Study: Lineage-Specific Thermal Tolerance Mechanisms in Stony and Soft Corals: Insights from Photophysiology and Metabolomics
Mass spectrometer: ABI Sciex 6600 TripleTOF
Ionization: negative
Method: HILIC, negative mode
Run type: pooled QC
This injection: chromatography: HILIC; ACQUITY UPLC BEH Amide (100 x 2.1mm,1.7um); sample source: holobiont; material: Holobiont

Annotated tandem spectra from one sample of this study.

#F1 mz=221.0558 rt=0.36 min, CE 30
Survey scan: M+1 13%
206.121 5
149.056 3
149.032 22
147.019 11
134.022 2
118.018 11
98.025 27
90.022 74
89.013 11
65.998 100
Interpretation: Composition C10H9N2O4-; not identified further.
Fragment ions: m/z 98.025 C4H4NO2- | m/z 65.998 C3NO-

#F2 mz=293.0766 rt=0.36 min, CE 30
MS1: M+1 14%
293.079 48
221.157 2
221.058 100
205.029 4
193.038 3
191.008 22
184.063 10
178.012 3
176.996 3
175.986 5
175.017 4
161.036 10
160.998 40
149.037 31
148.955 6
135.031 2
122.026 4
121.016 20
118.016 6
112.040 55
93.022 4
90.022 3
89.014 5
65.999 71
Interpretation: Ion C13H13N2O6-, likely [M-H]- of C13H14N2O6; structure open.
Fragment ions: m/z 293.079 C13H13N2O6- precursor | m/z 221.058 C10H9N2O4- loss of C3H4O2 | m/z 184.063 C8H10NO4- | m/z 161.036 C8H5N2O2- | m/z 149.037 C7H5N2O2- | m/z 122.026 C6H4NO2- | m/z 112.040 C5H6NO2- | m/z 65.999 C3NO-
Possible structures for C13H14N2O6 [M-H]- (probability): CCOC(=O)C(C#N)(C=C(C#N)C(=O)OC)C(=O)OCC (in silico) (0.15) | something else (0.85)

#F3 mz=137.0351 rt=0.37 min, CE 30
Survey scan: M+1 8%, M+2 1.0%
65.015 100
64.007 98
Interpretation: Ion C6H5N2O2-, likely [M-H]- of C6H6N2O2; structure open.
Fragment ions: m/z 65.015 C3HN2- loss of C3H4O2
Possible structures for C6H6N2O2 [M-H]- (probability): ethyl 2,2-dicyanoacetate, CCOC(=O)C(C#N)C#N (0.31) | 5-ethoxy-1,3-oxazole-4-carbonitrile, CCOc1ocnc1C#N (0.03) | something else (0.66)

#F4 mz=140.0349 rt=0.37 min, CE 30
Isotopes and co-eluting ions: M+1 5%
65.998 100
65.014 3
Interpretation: Composition C6H6NO3-; not identified further.
Fragment ions: m/z 65.998 C3NO- loss of C3H6O2

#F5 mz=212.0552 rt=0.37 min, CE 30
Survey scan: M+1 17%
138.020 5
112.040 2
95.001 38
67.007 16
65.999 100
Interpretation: Ion C9H10NO5-, likely [M-H]- of C9H11NO5; structure open.
Fragment ions: m/z 138.020 C6H4NO3- loss of C3H6O2 | m/z 65.999 C3NO-
Possible structures for C9H11NO5 [M-H]- (probability): diethyl 2-cyano-3-oxobutanedioate, CCOC(=O)C(=O)C(C#N)C(=O)OCC (0.41) | diethyl 1,2-oxazole-4,5-dicarboxylate, CCOC(=O)c1cnoc1C(=O)OCC (0.06) | something else (0.53)

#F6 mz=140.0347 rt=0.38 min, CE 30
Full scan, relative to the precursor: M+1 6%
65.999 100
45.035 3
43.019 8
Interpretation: Composition C6H6NO3-; not identified further.
Fragment ions: m/z 65.999 C3NO- loss of C3H6O2 | m/z 43.019 C2H3O- loss of C4H3NO2

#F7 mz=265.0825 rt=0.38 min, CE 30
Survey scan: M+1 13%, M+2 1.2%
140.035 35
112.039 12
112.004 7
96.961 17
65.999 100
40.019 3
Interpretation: Composition C12H13N2O5-; not identified further. This ion alone may not settle the call.
Fragment ions: m/z 140.035 C6H6NO3- | m/z 112.039 C5H6NO2- | m/z 112.004 C4H2NO3- | m/z 65.999 C3NO-

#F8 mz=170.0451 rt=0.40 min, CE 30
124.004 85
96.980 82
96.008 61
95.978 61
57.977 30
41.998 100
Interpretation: Composition C7H8NO4-; not identified further.
Fragment ions: m/z 96.008 C4H2NO2- loss of C3H6O2 | m/z 41.998 CNO-
